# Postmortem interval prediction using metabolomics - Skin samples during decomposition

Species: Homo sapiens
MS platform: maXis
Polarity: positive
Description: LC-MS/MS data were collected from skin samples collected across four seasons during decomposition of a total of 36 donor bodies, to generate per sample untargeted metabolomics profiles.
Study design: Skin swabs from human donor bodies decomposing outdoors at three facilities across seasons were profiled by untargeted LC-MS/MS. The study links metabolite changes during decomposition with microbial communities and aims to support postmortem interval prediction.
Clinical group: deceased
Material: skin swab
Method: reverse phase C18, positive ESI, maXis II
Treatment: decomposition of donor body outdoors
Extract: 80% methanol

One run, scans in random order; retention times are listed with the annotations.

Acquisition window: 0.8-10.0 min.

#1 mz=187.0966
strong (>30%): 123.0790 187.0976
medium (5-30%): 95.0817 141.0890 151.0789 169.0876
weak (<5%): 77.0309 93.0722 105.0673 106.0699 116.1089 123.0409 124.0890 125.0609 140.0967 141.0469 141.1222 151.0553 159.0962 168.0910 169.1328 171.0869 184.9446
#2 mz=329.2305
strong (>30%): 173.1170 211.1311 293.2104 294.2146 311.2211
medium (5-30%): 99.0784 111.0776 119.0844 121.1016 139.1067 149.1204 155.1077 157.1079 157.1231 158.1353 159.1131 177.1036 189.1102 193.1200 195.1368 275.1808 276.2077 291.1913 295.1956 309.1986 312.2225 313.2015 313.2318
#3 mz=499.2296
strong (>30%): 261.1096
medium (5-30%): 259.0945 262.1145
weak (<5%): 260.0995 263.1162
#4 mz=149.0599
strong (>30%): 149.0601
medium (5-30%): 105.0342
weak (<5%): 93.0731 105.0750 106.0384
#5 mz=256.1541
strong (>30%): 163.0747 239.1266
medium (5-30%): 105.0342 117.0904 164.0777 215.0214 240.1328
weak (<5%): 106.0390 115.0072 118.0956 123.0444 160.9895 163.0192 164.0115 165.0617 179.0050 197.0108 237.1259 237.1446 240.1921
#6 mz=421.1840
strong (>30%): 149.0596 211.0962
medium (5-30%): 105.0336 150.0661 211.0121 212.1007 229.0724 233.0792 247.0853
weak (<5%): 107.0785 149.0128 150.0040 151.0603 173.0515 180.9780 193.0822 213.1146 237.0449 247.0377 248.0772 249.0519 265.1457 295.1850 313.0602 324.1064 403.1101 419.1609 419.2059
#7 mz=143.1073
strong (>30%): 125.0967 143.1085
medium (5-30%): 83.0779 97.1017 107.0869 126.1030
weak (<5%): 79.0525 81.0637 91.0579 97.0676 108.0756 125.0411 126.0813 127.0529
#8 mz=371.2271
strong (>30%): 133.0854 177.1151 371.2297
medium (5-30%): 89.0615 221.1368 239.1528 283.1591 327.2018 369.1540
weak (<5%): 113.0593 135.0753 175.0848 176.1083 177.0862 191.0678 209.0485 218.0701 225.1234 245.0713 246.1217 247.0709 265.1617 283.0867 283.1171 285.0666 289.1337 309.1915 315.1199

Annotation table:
1 (187.0966): C9H15O4+; most likely C9H14O4 as [M+H]+. No structure assigned. It comes off at 2.42 min.
Fragment ions: 123.0790: C8H11O+ loss of CH2O2 + H2O; 169.0876: C9H13O3+ loss of H2O; 187.0976: precursor
Candidates for C9H14O4 [M+H]+, with the chance of each: 3-(7-oxooxepan-2-yl)propanoic acid, O=C(O)CCC1CCCCC(=O)O1: 0.06; other: 0.94
2 (329.2305): C18H33O5+; most likely C18H32O5 as [M+H]+. No structure assigned. It comes off at 4.40 min.
Fragment ions: 119.0844: C9H11+; 121.1016: C9H13+; 155.1077: C9H15O2+; 157.1231: C9H17O2+; 173.1170: C9H17O3+; 189.1102: C9H17O4+; 195.1368: C12H19O2+; 211.1311: C12H19O3+; 293.2104: C18H29O3+ loss of 2 H2O; 311.2211: C18H31O4+ loss of H2O; 313.2015: C17H29O5+ loss of CH4
3 (499.2296): Composition C26H36NaO8+; not identified further. It comes off at 4.18 min.
4 (149.0599): C9H9O2+; most likely C9H8O2 as [M+H]+. No structure assigned. It comes off at 4.44 min.
Fragment ions: 105.0342: C7H5O+ loss of C2H4O; 149.0601: precursor
Candidates for C9H8O2 [M+H]+, with the chance of each: Cinnamic acid, O=C(O)C=Cc1ccccc1: 0.48; Vinyl benzoate, C=COC(=O)c1ccccc1: 0.12; other: 0.40
5 (256.1541): C13H22NO4+; most likely C13H18O4 as [M+NH4]+. No structure assigned. It comes off at 4.13 min.
Fragment ions: 105.0342: C7H5O+; 117.0904: C6H13O2+; 163.0747: C10H11O2+ loss of C3H11NO2; 239.1266: C13H19O4+ loss of NH3
Candidates for C13H18O4 [M+NH4]+, with the chance of each: 1-(2-hydroxypropoxy)propan-2-yl benzoate, CC(O)COCC(C)OC(=O)c1ccccc1: 0.28; 1-(1-hydroxypropan-2-yloxy)propan-2-yl benzoate, CC(CO)OCC(C)OC(=O)c1ccccc1: 0.09; 2-(2-hydroxypropoxy)propyl benzoate, CC(O)COC(C)COC(=O)c1ccccc1: 0.07; 2-(1-hydroxypropan-2-yloxy)propyl benzoate, CC(CO)OC(C)COC(=O)c1ccccc1: 0.03; other: 0.53
6 (421.1840): Composition C22H29O8+; not identified further. It comes off at 3.33 min.
Fragment ions: 105.0336: C7H5O+; 149.0596: C9H9O2+; 211.0962: C11H15O4+; 229.0724: C10H13O6+; 233.0792: C13H13O4+
7 (143.1073): C8H15O2+; most likely C8H14O2 as [M+H]+. No structure assigned. It comes off at 2.72 min.
Fragment ions: 79.0525: C6H7+ loss of C2H8O2; 97.1017: C7H13+ loss of CH2O2; 107.0869: C8H11+ loss of 2 H2O; 125.0967: C8H13O+ loss of H2O; 143.1085: precursor
Candidates for C8H14O2 [M+H]+, with the chance of each: CCCC1CCCC(=O)O1: 0.28; gamma-Octanolactone, CCCCC1CCC(=O)O1: 0.12; other: 0.60
8 (371.2271): Composition C16H35O9+; not identified further. It comes off at 2.46 min.
Fragment ions: 89.0615: C4H9O2+; 113.0593: C6H9O2+; 133.0854: C6H13O3+; 221.1368: C10H21O5+; 265.1617: C12H25O6+; 309.1915: C14H29O7+ loss of C2H6O2; 327.2018: C14H31O8+ loss of C2H4O; 371.2297: precursor
